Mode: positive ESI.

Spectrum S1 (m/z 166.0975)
**++++ (60-100%)** 124.0869 [C6H10N3+ (loss of C2H2O)]
**+++ (25-60%)** 166.0977 [C8H12N3O+ precursor]
**++ (5-25%)** 125.0707 [C6H9N2O+ (loss of C2H3N)]
**+ (0-5%)** 59.0102	87.9882	132.9380	149.0707
Annotation?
C8H12N3O+; most likely C8H11N3O as [M+H]+. No structure assigned. Estimated probability 0.83. RT = 13.2 min

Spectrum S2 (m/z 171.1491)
**++++ (60-100%)** 89.0709 [C3H9N2O+ (loss of C6H10)]	171.1490 [C9H19N2O+ precursor]
**+++ (25-60%)** 57.0701 [C4H9+]	72.0444 [C3H6NO+ (loss of C6H13N)]	73.0284
**++ (5-25%)** 83.0856 [C6H11+ (loss of C3H8N2O)]	101.0595
**+ (0-5%)** 55.0064	88.9525	93.9543	100.1123 [C6H14N+ (loss of C3H5NO)]	106.8806
Identity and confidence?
C9H19N2O+; most likely C9H18N2O as [M+H]+. No structure assigned. Estimated probability 0.95. RT = 12.6 min.
Chance of each structure for C9H18N2O [M+H]+: 3-Cyclohexyl-1,1-dimethylurea, CN(C)C(=O)NC1CCCCC1: 36%; not listed: 64%

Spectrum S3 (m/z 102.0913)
**++++ (60-100%)** 74.0964 [C4H12N+ (loss of CO)]
**+++ (25-60%)** 58.0653 [C3H8N+ (loss of C2H4O)]
**++ (5-25%)** 72.0808 [C4H10N+ (loss of CH2O)]	102.0915 [C5H12NO+ precursor]
**+ (0-5%)** 74.0600 [C3H8NO+ (loss of C2H4)]
Identity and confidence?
Ion formula C5H12NO+; adduct and structure open. Estimated probability 0.94. RT = 12.8 min

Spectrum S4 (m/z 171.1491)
**++++ (60-100%)** 89.0709 [C3H9N2O+ (loss of C6H10)]	171.1493 [C9H19N2O+ precursor]
**+++ (25-60%)** 57.0701 [C4H9+]	72.0444 [C3H6NO+ (loss of C6H13N)]
**++ (5-25%)** 57.0338 [C3H5O+]	69.0329 [C4H5O+]	73.0285	83.0856 [C6H11+ (loss of C3H8N2O)]	88.9524	100.1121 [C6H14N+ (loss of C3H5NO)]	101.0597	165.9568
Which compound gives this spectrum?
C9H19N2O+; most likely C9H18N2O as [M+H]+. No structure assigned. Estimated probability 0.96. RT = 12.5 min.
Chance of each structure for C9H18N2O [M+H]+: 3-Cyclohexyl-1,1-dimethylurea, CN(C)C(=O)NC1CCCCC1: 36%; not listed: 64%

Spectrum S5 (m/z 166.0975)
**++++ (60-100%)** 124.0870 [C6H10N3+ (loss of C2H2O)]
**+++ (25-60%)** 166.0974 [C8H12N3O+ precursor]
**++ (5-25%)** 125.0707 [C6H9N2O+ (loss of C2H3N)]
Identity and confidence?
C8H12N3O+; most likely C8H11N3O as [M+H]+. No structure assigned. Estimated probability 0.95. RT = 12.9 min

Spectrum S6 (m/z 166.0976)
**++++ (60-100%)** 124.0869 [C6H10N3+ (loss of C2H2O)]
**+++ (25-60%)** 166.0976 [C8H12N3O+ precursor]
**++ (5-25%)** 125.0709 [C6H9N2O+ (loss of C2H3N)]
**+ (0-5%)** 53.0395 [C4H5+]	68.9290	107.0490 [C7H7O+ (loss of CH5N3)]	138.0766	148.0756	157.8037
What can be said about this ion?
C8H12N3O+; most likely C8H11N3O as [M+H]+. No structure assigned. Class: Organonitrogen compounds. Estimated probability 0.97. RT = 13.0 min.
Chance of each structure for C8H11N3O [M+H]+: N-(2,5-dimethylpyrimidin-4-yl)acetamide, CC(=O)Nc1nc(C)ncc1C (in silico): 8%; N-(2,6-dimethylpyrimidin-4-yl)acetamide, CC(=O)Nc1cc(C)nc(C)n1 (in silico): 6%; N-(4,6-dimethylpyrimidin-2-yl)acetamide, CC(=O)Nc1nc(C)cc(C)n1: 6%; not listed: 80%

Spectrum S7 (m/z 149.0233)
**++++ (60-100%)** 149.0233 [C8H5O3+ precursor]
**+++ (25-60%)** 121.0284 [C7H5O2+ (loss of CO)]
**++ (5-25%)** 66.9911	78.9911	121.0395	142.1738
What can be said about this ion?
Ion formula C8H5O3+; adduct and structure open. Estimated probability 0.97. RT = 12.9 min

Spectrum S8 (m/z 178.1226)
**++++ (60-100%)** 178.1227 [C11H16NO+ precursor]
**+++ (25-60%)** 119.0491 [C8H7O+ (loss of C3H9N)]
**++ (5-25%)** 58.0653 [C3H8N+]	88.0215	91.0542 [C7H7+ (loss of C4H9NO)]	172.9524
**+ (0-5%)** 56.0231	69.0275	69.0366
Which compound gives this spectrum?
Ion formula C11H16NO+; adduct and structure open. Estimated probability 1.00. RT = 12.8 min.
Chance of each structure for C11H16NO [M]+: (3-formylphenyl)methyl-trimethylazanium, C[N+](C)(C)Cc1cccc(C=O)c1: 17%; (2-formylphenyl)methyl-trimethylazanium, C[N+](C)(C)Cc1ccccc1C=O: 17%; trimethyl(phenacyl)azanium, C[N+](C)(C)CC(=O)c1ccccc1: 16%; (4-formylphenyl)methyl-trimethylazanium, C[N+](C)(C)Cc1ccc(C=O)cc1: 4%; not listed: 46%

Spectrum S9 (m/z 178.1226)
**++++ (60-100%)** 178.1226 [C11H16NO+ precursor]
**+++ (25-60%)** 119.0491 [C8H7O+ (loss of C3H9N)]
**++ (5-25%)** 58.0653 [C3H8N+]	88.0215	91.0542 [C7H7+ (loss of C4H9NO)]
**+ (0-5%)** 63.9232	92.0022
Best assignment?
Ion formula C11H16NO+; adduct and structure open. Estimated probability 1.00. RT = 12.9 min.
Chance of each structure for C11H16NO [M]+: (3-formylphenyl)methyl-trimethylazanium, C[N+](C)(C)Cc1cccc(C=O)c1: 17%; (2-formylphenyl)methyl-trimethylazanium, C[N+](C)(C)Cc1ccccc1C=O: 17%; trimethyl(phenacyl)azanium, C[N+](C)(C)CC(=O)c1ccccc1: 16%; (4-formylphenyl)methyl-trimethylazanium, C[N+](C)(C)Cc1ccc(C=O)cc1: 4%; not listed: 46%

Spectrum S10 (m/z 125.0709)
**++++ (60-100%)** 84.0444 [C4H6NO+ (loss of C2H3N)]	125.0709 [C6H9N2O+ precursor]
**++ (5-25%)** 83.0604 [C4H7N2+ (loss of C2H2O)]
**+ (0-5%)** 63.9839
What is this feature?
Ion formula C6H9N2O+; adduct and structure open. Estimated probability 0.99. RT = 12.8 min

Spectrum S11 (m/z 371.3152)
**++++ (60-100%)** 111.0441 [C6H7O2+]	129.0546 [C6H9O3+]
**+++ (25-60%)** 71.0856 [C5H11+]	101.0597 [C5H9O2+]	147.0652 [C6H11O4+]
**++ (5-25%)** 57.0701 [C4H9+]	83.0491 [C5H7O+]
**+ (0-5%)** 55.0545 [C4H7+]	59.0493	80.9635	91.0573	232.9152	303.2101	303.2271
Identity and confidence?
C22H42O4, seen as [M+H]+. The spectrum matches Di(2-ethylhexyl) adipate, CCCCC(CC)COC(=O)CCCCC(=O)OCC(CC)CCCC (MSI level 2). Compound class: Lipids and lipid-like molecules / Fatty Acyls. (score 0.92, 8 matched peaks). RT = 13.0 min

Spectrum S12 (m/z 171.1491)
**++++ (60-100%)** 89.0709 [C3H9N2O+ (loss of C6H10)]	171.1492 [C9H19N2O+ precursor]
**+++ (25-60%)** 57.0701 [C4H9+]	72.0444 [C3H6NO+ (loss of C6H13N)]	73.0284
**++ (5-25%)** 69.0212	80.9640	83.0854 [C6H11+ (loss of C3H8N2O)]	100.1121 [C6H14N+ (loss of C3H5NO)]	101.0597
**+ (0-5%)** 57.0338 [C3H5O+]	59.9802
What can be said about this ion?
C9H19N2O+; most likely C9H18N2O as [M+H]+. No structure assigned. Estimated probability 0.91. RT = 13.1 min.
Chance of each structure for C9H18N2O [M+H]+: 3-Cyclohexyl-1,1-dimethylurea, CN(C)C(=O)NC1CCCCC1: 15%; not listed: 85%

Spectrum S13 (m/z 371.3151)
**++++ (60-100%)** 101.0597 [C5H9O2+]	111.0440 [C6H7O2+]	129.0546 [C6H9O3+]
**+++ (25-60%)** 71.0856 [C5H11+]	147.0651 [C6H11O4+]
**++ (5-25%)** 57.0701 [C4H9+]	83.0491 [C5H7O+]
**+ (0-5%)** 55.0544 [C4H7+]	89.0597	173.9924	237.9981	263.8727	299.7737	303.2140
Best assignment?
Neutral formula C22H42O4 ([M+H]+); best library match Di(2-ethylhexyl) adipate, SMILES CCCCC(CC)COC(=O)CCCCC(=O)OCC(CC)CCCC. Compound class: Lipids and lipid-like molecules / Fatty Acyls. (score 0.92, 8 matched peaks). RT = 13.2 min

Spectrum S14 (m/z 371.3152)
**++++ (60-100%)** 111.0441 [C6H7O2+]	129.0546 [C6H9O3+]
**+++ (25-60%)** 71.0856 [C5H11+]	101.0597 [C5H9O2+]	147.0652 [C6H11O4+]
**++ (5-25%)** 57.0701 [C4H9+]	83.0492 [C5H7O+]
**+ (0-5%)** 55.0544 [C4H7+]	62.0907	78.0250
Best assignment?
C22H42O4, seen as [M+H]+. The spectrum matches Di(2-ethylhexyl) adipate, CCCCC(CC)COC(=O)CCCCC(=O)OCC(CC)CCCC (MSI level 2). Class: Lipids and lipid-like molecules / Fatty Acyls. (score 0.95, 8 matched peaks). RT = 12.7 min

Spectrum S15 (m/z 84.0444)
**++++ (60-100%)** 84.0444 [C4H6NO+ precursor]
**++ (5-25%)** 56.0497 [C3H6N+ (loss of CO)]
**+ (0-5%)** 52.0605	80.9382
Best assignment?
C4H6NO+; most likely C4H5NO as [M+H]+. No structure assigned. Estimated probability 0.90. RT = 13.0 min.
Chance of each structure for C4H5NO [M+H]+: 3-methylideneazetidin-2-one, C=C1CNC1=O: 8%; allyl isocyanate, C=CCN=C=O: 4%; 3-ethenylaziridin-2-one, C=CC1NC1=O: 3%; not listed: 85%

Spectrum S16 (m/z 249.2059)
**++++ (60-100%)** 59.0493 [C3H7O+]
**++ (5-25%)** 57.0701 [C4H9+]	124.0870
**+ (0-5%)** 57.0337	88.0144	115.1116	142.8570	180.9033	190.0980	203.0489	247.2400
What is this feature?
C13H29O4+; most likely C13H28O4 as [M+H]+. No structure assigned. Class: Organooxygen compounds. Estimated probability 0.99. RT = 13.2 min.
Chance of each structure for C13H28O4 [M+H]+: Tri(propylene glycol) butyl ether, CCCCOCC(C)OCC(C)OCC(C)O: 11%; 2-[2-(2-butoxypropoxy)propoxy]propan-1-ol, CCCCOC(C)COC(C)COC(C)CO: 4%; 3-[3-(3-butoxypropoxy)propoxy]propan-1-ol, CCCCOCCCOCCCOCCCO: 3%; not listed: 82%

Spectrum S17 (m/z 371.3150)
**++++ (60-100%)** 111.0440 [C6H7O2+]	129.0546 [C6H9O3+]
**+++ (25-60%)** 71.0856 [C5H11+]	101.0597 [C5H9O2+]	147.0651 [C6H11O4+]
**++ (5-25%)** 57.0701 [C4H9+]	83.0492 [C5H7O+]
**+ (0-5%)** 55.0544 [C4H7+]	59.0494	80.8788	98.0846	184.8109	221.0160	262.9595
What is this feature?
[M+H]+, C22H42O4, CCCCC(CC)COC(=O)CCCCC(=O)OCC(CC)CCCC, Di(2-ethylhexyl) adipate [level 2]. Compound class: Fatty Acyls. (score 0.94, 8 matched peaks). RT = 12.9 min

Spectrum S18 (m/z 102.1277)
**++++ (60-100%)** 102.1277 [C6H16N+ precursor]
**+++ (25-60%)** 74.0964 [C4H12N+ (loss of C2H4)]
**++ (5-25%)** 58.0653 [C3H8N+ (loss of C3H8)]	72.0808 [C4H10N+ (loss of C2H6)]
**+ (0-5%)** 74.0600
Best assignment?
C6H16N+; most likely C6H15N as [M+H]+. No structure assigned. Class: Organonitrogen compounds. Estimated probability 0.92. RT = 13.1 min.
Chance of each structure for C6H15N [M+H]+: Triethylamine, CCN(CC)CC: 45%; not listed: 55%

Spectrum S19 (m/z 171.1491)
**++++ (60-100%)** 89.0709 [C3H9N2O+ (loss of C6H10)]	171.1492 [C9H19N2O+ precursor]
**+++ (25-60%)** 57.0701 [C4H9+]	72.0444 [C3H6NO+ (loss of C6H13N)]	73.0284
**++ (5-25%)** 55.0546 [C4H7+]	60.0284	68.9189	68.9593	83.0855 [C6H11+ (loss of C3H8N2O)]	90.0254	100.1120 [C6H14N+ (loss of C3H5NO)]	101.0596	167.8445
Best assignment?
C9H19N2O+; most likely C9H18N2O as [M+H]+. No structure assigned. Estimated probability 0.91. RT = 13.0 min.
Chance of each structure for C9H18N2O [M+H]+: 3-Cyclohexyl-1,1-dimethylurea, CN(C)C(=O)NC1CCCCC1: 15%; not listed: 85%

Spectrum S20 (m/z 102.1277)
**++++ (60-100%)** 102.1277 [C6H16N+ precursor]
**+++ (25-60%)** 74.0964 [C4H12N+ (loss of C2H4)]
**++ (5-25%)** 58.0653 [C3H8N+ (loss of C3H8)]
**+ (0-5%)** 72.0808 [C4H10N+ (loss of C2H6)]	74.0600
Annotation?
C6H16N+; most likely C6H15N as [M+H]+. No structure assigned. Class: Organonitrogen compounds. Estimated probability 0.92. RT = 12.8 min.
Chance of each structure for C6H15N [M+H]+: Triethylamine, CCN(CC)CC: 45%; not listed: 55%

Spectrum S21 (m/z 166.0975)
**++++ (60-100%)** 124.0869 [C6H10N3+ (loss of C2H2O)]
**+++ (25-60%)** 166.0975 [C8H12N3O+ precursor]
**++ (5-25%)** 88.0809	125.0710 [C6H9N2O+ (loss of C2H3N)]	142.9343
**+ (0-5%)** 88.0672
What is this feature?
C8H12N3O+; most likely C8H11N3O as [M+H]+. No structure assigned. Estimated probability 0.94. RT = 12.7 min.
Chance of each structure for C8H11N3O [M+H]+: CC(=O)Nc1ccc(C)c(N)n1 (in silico): 7%; CC(=O)Nc1nc(N)ccc1C (in silico): 4%; not listed: 89%

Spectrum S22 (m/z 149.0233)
**++++ (60-100%)** 149.0234 [C8H5O3+ precursor]
**+++ (25-60%)** 121.0284 [C7H5O2+ (loss of CO)]
**++ (5-25%)** 111.0442	129.1373	129.8306
Annotation?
Ion formula C8H5O3+; adduct and structure open. Estimated probability 0.99. RT = 12.4 min

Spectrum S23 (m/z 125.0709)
**++++ (60-100%)** 84.0444 [C4H6NO+ (loss of C2H3N)]	125.0709 [C6H9N2O+ precursor]
**++ (5-25%)** 83.0602 [C4H7N2+ (loss of C2H2O)]	92.0457
**+ (0-5%)** 78.0742
What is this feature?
Ion formula C6H9N2O+; adduct and structure open. Estimated probability 0.99. RT = 13.1 min

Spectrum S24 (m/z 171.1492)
**++++ (60-100%)** 89.0709 [C3H9N2O+ (loss of C6H10)]	171.1490 [C9H19N2O+ precursor]
**+++ (25-60%)** 57.0701 [C4H9+]	72.0443 [C3H6NO+ (loss of C6H13N)]	73.0285
**++ (5-25%)** 83.0854 [C6H11+ (loss of C3H8N2O)]	100.1120 [C6H14N+ (loss of C3H5NO)]
**+ (0-5%)** 57.0098
Which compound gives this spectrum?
C9H19N2O+; most likely C9H18N2O as [M+H]+. No structure assigned. Estimated probability 0.97. RT = 12.8 min.
Chance of each structure for C9H18N2O [M+H]+: 3-Cyclohexyl-1,1-dimethylurea, CN(C)C(=O)NC1CCCCC1: 36%; not listed: 64%

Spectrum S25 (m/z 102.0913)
**++++ (60-100%)** 74.0964 [C4H12N+ (loss of CO)]
**+++ (25-60%)** 58.0653 [C3H8N+ (loss of C2H4O)]
**++ (5-25%)** 72.0808 [C4H10N+ (loss of CH2O)]	102.0914 [C5H12NO+ precursor]
**+ (0-5%)** 56.0498	74.0600 [C3H8NO+ (loss of C2H4)]
What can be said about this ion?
Ion formula C5H12NO+; adduct and structure open. Estimated probability 0.94. RT = 12.7 min

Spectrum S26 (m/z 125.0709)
**++++ (60-100%)** 84.0444 [C4H6NO+ (loss of C2H3N)]	125.0709 [C6H9N2O+ precursor]
**+ (0-5%)** 55.9605	65.9253
Which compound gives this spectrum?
Ion formula C6H9N2O+; adduct and structure open. Estimated probability 0.98. RT = 12.9 min

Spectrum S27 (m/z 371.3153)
**++++ (60-100%)** 111.0441 [C6H7O2+]	129.0546 [C6H9O3+]
**+++ (25-60%)** 71.0856 [C5H11+]	101.0597 [C5H9O2+]	147.0652 [C6H11O4+]
**++ (5-25%)** 57.0701 [C4H9+]	83.0492 [C5H7O+]
**+ (0-5%)** 55.0545 [C4H7+]	303.2159
Which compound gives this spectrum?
Neutral formula C22H42O4 ([M+H]+); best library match Di(2-ethylhexyl) adipate, SMILES CCCCC(CC)COC(=O)CCCCC(=O)OCC(CC)CCCC. (Lipids and lipid-like molecules > Fatty Acyls). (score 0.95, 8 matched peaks). RT = 12.6 min

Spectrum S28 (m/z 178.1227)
**++++ (60-100%)** 178.1227 [C11H16NO+ precursor]
**+++ (25-60%)** 119.0490 [C8H7O+ (loss of C3H9N)]
**++ (5-25%)** 58.0654 [C3H8N+]	88.0216	172.9524
**+ (0-5%)** 98.9908	172.0652
Identity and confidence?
Ion formula C11H16NO+; adduct and structure open. Estimated probability 1.00. RT = 13.1 min.
Chance of each structure for C11H16NO [M]+: (3-formylphenyl)methyl-trimethylazanium, C[N+](C)(C)Cc1cccc(C=O)c1: 17%; (2-formylphenyl)methyl-trimethylazanium, C[N+](C)(C)Cc1ccccc1C=O: 17%; trimethyl(phenacyl)azanium, C[N+](C)(C)CC(=O)c1ccccc1: 16%; (4-formylphenyl)methyl-trimethylazanium, C[N+](C)(C)Cc1ccc(C=O)cc1: 4%; not listed: 46%

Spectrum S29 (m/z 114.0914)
**++++ (60-100%)** 114.0913 [C6H12NO+ precursor]
**++ (5-25%)** 69.0699 [C5H9+ (loss of CH3NO)]	79.0543 [C6H7+ (loss of H2O + NH3)]	86.0712	96.0807 [C6H10N+ (loss of H2O)]
**+ (0-5%)** 68.0496 [C4H6N+ (loss of C2H6O)]	72.0443 [C3H6NO+ (loss of C3H6)]	72.0807 [C4H10N+ (loss of C2H2O)]	72.9371	80.9519
Identity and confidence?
C6H12NO+; most likely C6H11NO as [M+H]+. No structure assigned. Estimated probability 0.74. RT = 13.1 min.
Chance of each structure: Caprolactam, OC1=NCCCCC1 as [M+H]+: 33%; Aminocaproic acid, NCCCCCC(=O)O as [M+H-H2O]+: 4%; not listed: 63%

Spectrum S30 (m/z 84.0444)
**++++ (60-100%)** 84.0444 [C4H6NO+ precursor]
**++ (5-25%)** 56.0497 [C3H6N+ (loss of CO)]
**+ (0-5%)** 63.9159	67.9241	68.8856	80.8787
What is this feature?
C4H6NO+; most likely C4H5NO as [M+H]+. No structure assigned. Estimated probability 0.90. RT = 12.6 min.
Chance of each structure for C4H5NO [M+H]+: allyl isocyanate, C=CCN=C=O: 7%; 3-methylideneazetidin-2-one, C=C1CNC1=O: 4%; 3-ethenylaziridin-2-one, C=CC1NC1=O: 3%; not listed: 86%

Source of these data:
Organism or sample type: Komagataella phaffii
Instrument: Q Exactive HF
This injection: method: HILIC BEH Amide, positive mode, Q Exactive HF, ddMS2
Dataset: Komagataella phaffii metabolites BEH Amide 10mM HCOONH4 17min
Keywords: yeast, HILIC, metabolites
